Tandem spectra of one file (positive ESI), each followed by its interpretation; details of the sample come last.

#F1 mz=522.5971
57.0705[10%] = C4H9+
58.0651[6%] = C3H8N+
71.0861[6%] = C5H11+
74.0970[45%] = C4H12N+
85.1017[3%] = C6H13+
89.0601[28%]
133.0858[16%]
270.3143[7%]
298.3459[8%]
522.5969[100%] = precursor
Ion formula C36H76N+; adduct and structure open. Likely class: Organonitrogen compounds. tR 661 s.
Ranked candidates for C36H76N [M]+: hexadecyl-dimethyl-octadecylazanium, CCCCCCCCCCCCCCCCCC[N+](C)(C)CCCCCCCCCCCCCCCC, p=7%; diethyl(dihexadecyl)azanium, CCCCCCCCCCCCCCCC[N+](CC)(CC)CCCCCCCCCCCCCCCC, p=4%; none of these, p=89%

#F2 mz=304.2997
57.0705[9%] = C4H9+
62.9823[11%]
71.0860[4%] = C5H11+
80.0500[48%] = C5H6N+
81.0532[2%]
90.9767[3%]
91.0542[3%] = C7H7+
129.9874[20%]
191.1786[7%]
304.2995[100%] = precursor
[M]+ of C21H38N: Cetylpyridinium, CCCCCCCCCCCCCCCC[n+]1ccccc1, or an isomer much like it. Likely class: Pyridines and derivatives. tR 659 s.
Ranked candidates for C21H38N [M]+: Cetylpyridinium, CCCCCCCCCCCCCCCC[n+]1ccccc1, p=91%; none of these, p=9%

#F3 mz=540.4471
57.0705[7%] = C4H9+
74.0970[36%]
87.0444[4%]
89.0602[100%]
90.0637[5%]
133.0859[57%]
134.0893[5%]
177.1119[13%]
327.1999[5%]
343.1670[4%]
Ion formula C28H62NO8+; adduct and structure open. Likely class: Organooxygen compounds. tR 661 s.

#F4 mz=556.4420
57.0706[9%] = C4H9+
74.0970[48%]
87.0445[8%] = C4H7O2+
89.0602[100%] = C4H9O2+
90.9769[7%]
95.0859[6%] = C7H11+
133.0858[50%]
177.1120[12%] = C8H17O4+
377.2440[9%]
497.3405[9%]
Ion formula C28H62NO9+; adduct and structure open. Likely class: Organooxygen compounds. tR 651 s.

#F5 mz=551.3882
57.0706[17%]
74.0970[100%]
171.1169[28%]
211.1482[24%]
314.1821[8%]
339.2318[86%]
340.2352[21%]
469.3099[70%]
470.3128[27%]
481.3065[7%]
No confident match or formula. tR 632 s.

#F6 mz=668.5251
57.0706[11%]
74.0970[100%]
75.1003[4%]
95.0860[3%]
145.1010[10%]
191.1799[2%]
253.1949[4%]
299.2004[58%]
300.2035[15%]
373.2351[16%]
Unassigned. tR 642 s.

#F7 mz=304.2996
57.0705[7%] = C4H9+
62.9822[10%]
71.0860[4%] = C5H11+
80.0499[52%] = C5H6N+
81.0532[2%]
85.9980[3%]
90.9768[3%]
129.9873[16%]
191.1783[2%]
304.2994[100%] = precursor
[M]+ of C21H38N: Cetylpyridinium, CCCCCCCCCCCCCCCC[n+]1ccccc1, or an isomer much like it. tR 645 s.
Ranked candidates for C21H38N [M]+: Cetylpyridinium, CCCCCCCCCCCCCCCC[n+]1ccccc1, p=91%; none of these, p=9%

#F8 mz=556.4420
57.0706[7%] = C4H9+
74.0970[32%]
80.9484[8%]
89.0602[100%] = C4H9O2+
90.0635[6%]
90.9770[12%]
133.0860[53%]
158.9639[6%]
177.1119[13%] = C8H17O4+
191.1794[7%] = C14H23+
Ion formula C28H62NO9+; adduct and structure open. Likely class: Organooxygen compounds. tR 660 s.

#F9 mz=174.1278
82.0530[2%]
118.0653[7%] = C8H8N+
132.0807[23%] = C9H10N+
133.0838[3%]
135.0792[4%]
144.0806[3%] = C10H10N+
145.0883[5%] = C10H11N+•
158.0955[3%]
159.1039[5%] = C11H13N+•
174.1277[100%] = precursor
C12H16N+; most likely C12H15N as [M+H]+. No structure assigned. tR 643 s.
Ranked candidates for C12H15N [M+H]+: 2,2,4-Trimethyl-1,2-dihydroquinoline, CC1=CC(C)(C)Nc2ccccc21, p=20%; none of these, p=80%

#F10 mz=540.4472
57.0707[8%] = C4H9+
73.0292[4%]
74.0970[35%]
89.0601[100%]
90.0635[3%]
133.0859[52%]
134.0893[5%]
177.1118[11%]
239.1480[4%]
327.2001[7%]
Ion formula C28H62NO8+; adduct and structure open. Likely class: Organooxygen compounds. tR 649 s.

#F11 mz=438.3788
57.0706[8%] = C4H9+
74.0970[28%]
89.0602[100%]
90.0636[4%]
129.9875[4%]
133.0859[54%]
151.0962[4%] = C6H15O4+
177.1111[6%]
239.1492[19%] = C10H23O6+
303.3344[5%]
Ion formula C23H52NO6+; adduct and structure open. Likely class: Organooxygen compounds. tR 633 s.

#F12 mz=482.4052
57.0706[5%] = C4H9+
74.0970[21%]
87.0443[2%]
89.0602[100%]
90.0634[4%]
133.0860[48%]
177.1124[11%]
217.1261[8%]
217.1517[2%]
283.1750[14%] = C12H27O7+
Ion formula C25H56NO7+; adduct and structure open. Likely class: Organooxygen compounds. tR 632 s.

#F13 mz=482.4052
57.0706[4%] = C4H9+
74.0971[15%]
89.0602[100%]
90.0636[4%]
95.0859[3%]
133.0860[48%]
177.1120[8%]
239.1485[2%]
283.1752[9%] = C12H27O7+
303.3416[3%]
C25H56NO7+; most likely C25H52O7 as [M+NH4]+. No structure assigned. Likely class: Organooxygen compounds. tR 644 s.
Ranked candidates for C25H52O7 [M+NH4]+: CCCCCCCCCCCCCOCCOCCOCCOCCOCCOCCO, p=21%; CCCCCCCCCCCC(C)OCCOCCOCCOCCOCCOCCO (in silico), p=12%; CC(C)CCCCCCCCCCOCCOCCOCCOCCOCCOCCO, p=3%; none of these, p=64%

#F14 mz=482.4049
57.0705[5%] = C4H9+
74.0970[20%]
89.0602[100%]
90.0633[5%]
107.0703[3%]
133.0859[48%]
134.0894[4%]
177.1117[10%]
283.1747[12%] = C12H27O7+
303.3467[3%]
Ion formula C25H56NO7+; adduct and structure open. Likely class: Organooxygen compounds. tR 650 s.

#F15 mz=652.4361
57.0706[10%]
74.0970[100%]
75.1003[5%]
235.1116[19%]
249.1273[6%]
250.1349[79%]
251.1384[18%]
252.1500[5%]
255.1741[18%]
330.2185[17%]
No annotation. tR 637 s.

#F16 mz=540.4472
57.0706[6%] = C4H9+
71.0861[4%]
74.0971[51%]
89.0602[100%]
90.0635[5%]
133.0860[47%]
177.1123[11%]
250.1344[11%]
253.1948[9%] = C19H25+
327.2002[7%]
Ion formula C28H62NO8+; adduct and structure open. Likely class: Organooxygen compounds. tR 643 s.

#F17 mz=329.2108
74.0969[14%]
91.0549[25%] = C7H7+
149.0961[16%] = C10H13O+
171.0805[19%] = C12H11O+
227.1430[41%] = C16H19O+
240.2682[12%]
255.1747[21%] = C18H23O+
269.1898[100%] = C19H25O+
270.1936[21%]
329.2126[17%] = precursor
Ion formula C21H29O3+; adduct and structure open. tR 635 s.

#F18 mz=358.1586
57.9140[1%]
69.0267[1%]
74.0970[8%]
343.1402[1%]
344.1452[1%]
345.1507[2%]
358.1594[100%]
No annotation. tR 641 s.

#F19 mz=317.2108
107.0854[9%] = C8H11+
109.1013[18%] = C8H13+
135.1167[9%] = C10H15+
139.1116[10%] = C9H15O+
147.0797[11%] = C10H11O+
149.0961[96%] = C10H13O+
150.1001[13%]
253.1946[9%] = C19H25+
271.2050[32%]
317.2109[100%] = precursor
C20H29O3+; most likely C20H28O3 as [M+H]+. No structure assigned. Likely class: Prenol lipids. tR 657 s.
Ranked candidates for C20H28O3 [M+H]+: CC(C)C1C=CC2=C(CCC3C(C)(C(=O)O)CCCC23C)C1=O, p=26%; C=CC1(C)CC2CCC3C(C)(C(=O)O)CCCC3(C)C2=CC1=O, p=13%; CC(C)C1=CC2=CCC3C(C)(C(=O)O)CCCC3(C)C2CC1=O, p=11%; C=C1C(=O)C23CCC1CC2C1(C)CCCC(C)(C(=O)O)C1CC3, p=7%; CC1=CC23CCC4C(C)(C(=O)O)CCCC4(C)C2CC1C(=O)C3, p=4%; none of these, p=39%

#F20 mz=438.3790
57.0706[6%] = C4H9+
74.0970[37%]
89.0602[100%]
129.9873[8%]
133.0858[47%]
151.0957[6%]
177.1119[7%]
217.1009[21%]
239.1479[22%]
303.3185[4%]
Ion formula C23H52NO6+; adduct and structure open. Likely class: Organooxygen compounds. tR 643 s.

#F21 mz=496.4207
57.0705[10%] = C4H9+
74.0970[42%]
89.0602[100%]
90.9772[12%]
95.0857[4%] = C7H11+
133.0860[48%]
158.9635[7%]
177.1119[12%]
216.8638[13%]
283.1747[12%] = C12H27O7+
Ion formula C26H58NO7+; adduct and structure open. tR 637 s.

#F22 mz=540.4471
57.0705[9%] = C4H9+
71.0861[5%] = C5H11+
73.0288[3%]
74.0970[45%]
89.0602[100%]
90.0633[4%]
133.0860[47%]
149.0599[4%] = C9H9O2+
177.1120[11%]
327.2017[6%] = C14H31O8+
Ion formula C28H62NO8+; adduct and structure open. Likely class: Organooxygen compounds. tR 636 s.

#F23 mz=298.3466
57.0705[5%] = C4H9+
71.0861[2%] = C5H11+
74.0970[20%] = C4H12N+
95.0860[2%]
131.0856[2%]
145.1011[18%]
197.1322[2%]
211.1471[2%]
253.1945[5%]
298.3465[100%] = precursor
Ion formula C20H44N+; adduct and structure open. tR 636 s.

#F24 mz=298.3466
57.0705[4%] = C4H9+
71.0861[2%] = C5H11+
74.0970[23%] = C4H12N+
85.1016[2%] = C6H13+
95.0859[2%]
133.1012[2%]
145.1012[17%]
211.1480[2%]
253.1953[5%]
298.3466[100%] = precursor
Ion formula C20H44N+; adduct and structure open. tR 630 s.

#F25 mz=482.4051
57.0707[7%] = C4H9+
74.0970[20%]
87.0442[3%]
89.0602[100%]
90.0633[4%]
107.0706[3%]
133.0860[43%]
177.1122[10%]
219.0144[4%]
283.1742[9%]
C25H56NO7+; most likely C25H52O7 as [M+NH4]+. No structure assigned. Likely class: Organooxygen compounds. tR 638 s.
Ranked candidates for C25H52O7 [M+NH4]+: CCCCCCCCCCCCCOCCOCCOCCOCCOCCOCCO, p=21%; CCCCCCCCCCCC(C)OCCOCCOCCOCCOCCOCCO (in silico), p=12%; CC(C)CCCCCCCCCCOCCOCCOCCOCCOCCOCCO, p=3%; none of these, p=64%

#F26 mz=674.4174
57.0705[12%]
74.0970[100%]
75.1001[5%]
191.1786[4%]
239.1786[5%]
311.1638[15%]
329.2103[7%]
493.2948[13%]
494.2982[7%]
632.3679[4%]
No annotation. tR 634 s.

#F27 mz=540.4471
57.0706[9%] = C4H9+
74.0970[47%]
87.0445[5%] = C4H7O2+
89.0602[100%]
109.1015[5%] = C8H13+
133.0860[54%]
177.1118[11%]
217.2430[20%]
217.2683[5%]
327.2031[6%]
Ion formula C28H62NO8+; adduct and structure open. Likely class: Organooxygen compounds. tR 654 s.

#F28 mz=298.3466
57.0705[5%] = C4H9+
71.0860[3%] = C5H11+
74.0970[22%] = C4H12N+
75.1002[1%]
85.1018[2%] = C6H13+
145.1011[3%]
155.0852[1%]
217.0320[6%]
253.1944[2%]
298.3466[100%] = precursor
Ion formula C20H44N+; adduct and structure open. Likely class: Organonitrogen compounds. tR 664 s.

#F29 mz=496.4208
57.0706[8%] = C4H9+
74.0970[33%]
89.0602[100%]
90.9771[25%]
133.0860[47%]
158.9644[13%]
177.1124[10%]
217.1836[16%] = C15H23N+•
226.9507[11%]
283.1752[11%] = C12H27O7+
Ion formula C26H58NO7+; adduct and structure open. tR 643 s.

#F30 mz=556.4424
57.0705[7%] = C4H9+
74.0970[53%]
87.0444[6%] = C4H7O2+
89.0602[100%] = C4H9O2+
90.0632[6%]
133.0860[52%]
177.1116[11%] = C8H17O4+
199.1115[9%] = C14H15O+
217.1230[17%] = C14H17O2+
333.1474[8%]
Ion formula C28H62NO9+; adduct and structure open. Likely class: Organooxygen compounds. tR 643 s.

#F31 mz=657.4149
74.0970[59%]
89.0602[26%]
133.1009[23%]
295.1691[65%] = C20H23O2+
401.2483[30%] = C28H33O2+
415.2632[43%] = C29H35O2+
475.2842[100%] = C31H39O4+
476.2873[41%]
477.2990[50%]
583.3776[52%] = C39H51O4+
C42H57O6+; most likely C42H56O6 as [M+H]+. No structure assigned. Likely class: Prenol lipids. tR 631 s.
Ranked candidates for C42H56O6 [M+H]+: Hispidanin B, C=C1CCC2C(C)(C)CCCC2(C(=O)O)C1CC1C(C)=CCCC12C(=O)Oc1ccc3c(c12)C(OC(C)=O)CC1C(C)(C)CCCC31C, p=18%; CC(=O)OC1CC2C(C)(C)CCCC2(C)c2ccc3c(c21)C1(CCC=C(C)C1CC1C2(C)CCC4C(C)(C)CCCC41C(=O)O2)C(=O)O3, p=5%; none of these, p=77%

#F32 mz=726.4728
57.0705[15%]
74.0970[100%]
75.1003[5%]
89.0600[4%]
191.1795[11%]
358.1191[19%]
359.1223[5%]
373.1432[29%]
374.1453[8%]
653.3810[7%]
No confident match or formula. tR 657 s.

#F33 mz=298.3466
57.0705[5%] = C4H9+
71.0860[3%] = C5H11+
72.0814[2%] = C4H10N+
74.0970[21%] = C4H12N+
133.1010[2%]
145.1011[8%]
197.1323[2%]
217.7977[5%]
253.1949[3%]
298.3466[100%] = precursor
Ion formula C20H44N+; adduct and structure open. Likely class: Organonitrogen compounds. tR 658 s.

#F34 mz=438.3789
57.0705[7%] = C4H9+
62.9823[3%]
74.0970[41%]
89.0601[100%]
90.0633[4%]
129.9875[12%]
133.0859[46%]
151.0971[4%]
177.1123[5%]
239.1489[16%] = C10H23O6+
Ion formula C23H52NO6+; adduct and structure open. Likely class: Organooxygen compounds. tR 660 s.

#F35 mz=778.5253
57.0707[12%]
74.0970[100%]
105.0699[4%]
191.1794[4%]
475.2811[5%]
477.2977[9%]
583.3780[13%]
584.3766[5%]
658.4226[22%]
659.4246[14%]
Unknown. tR 645 s.

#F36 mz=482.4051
57.0704[4%] = C4H9+
74.0970[14%]
89.0601[100%]
90.0632[5%]
133.0860[43%]
177.1115[9%]
200.0701[3%]
283.1745[11%]
303.3232[3%]
437.3579[3%]
C25H56NO7+; most likely C25H52O7 as [M+NH4]+. No structure assigned. Likely class: Organooxygen compounds. tR 656 s.
Ranked candidates for C25H52O7 [M+NH4]+: CCCCCCCCCCCCCOCCOCCOCCOCCOCCOCCO, p=21%; CCCCCCCCCCCC(C)OCCOCCOCCOCCOCCOCCO (in silico), p=12%; CC(C)CCCCCCCCCCOCCOCCOCCOCCOCCOCCO, p=3%; none of these, p=64%

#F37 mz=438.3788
57.0705[9%] = C4H9+
74.0970[61%]
89.0602[100%]
90.0633[5%]
129.9875[11%]
133.0860[40%]
151.0962[5%] = C6H15O4+
177.1116[7%]
239.1492[16%] = C10H23O6+
303.3389[5%]
Ion formula C23H52NO6+; adduct and structure open. Likely class: Organooxygen compounds. tR 649 s.

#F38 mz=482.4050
57.0705[4%] = C4H9+
74.0971[17%]
89.0602[100%]
90.0635[4%]
133.0860[46%]
134.0890[3%]
177.1121[10%]
217.1869[13%]
283.1751[12%] = C12H27O7+
303.3302[3%]
C25H56NO7+; most likely C25H52O7 as [M+NH4]+. No structure assigned. Likely class: Organooxygen compounds. tR 661 s.
Ranked candidates for C25H52O7 [M+NH4]+: CCCCCCCCCCCCCOCCOCCOCCOCCOCCOCCO, p=21%; CCCCCCCCCCCC(C)OCCOCCOCCOCCOCCOCCO (in silico), p=12%; CC(C)CCCCCCCCCCOCCOCCOCCOCCOCCOCCO, p=3%; none of these, p=64%

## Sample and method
Source given for the study: environmental samples
Mass spectrometer: Q Exactive HF
Preparation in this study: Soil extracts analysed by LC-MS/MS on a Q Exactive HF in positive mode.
Method: positive mode LC-MS/MS, Q Exactive HF
Material: forest soil
Setting: forest
Title: Tuebingen Forest Soil Meta-Metabolome
Accession: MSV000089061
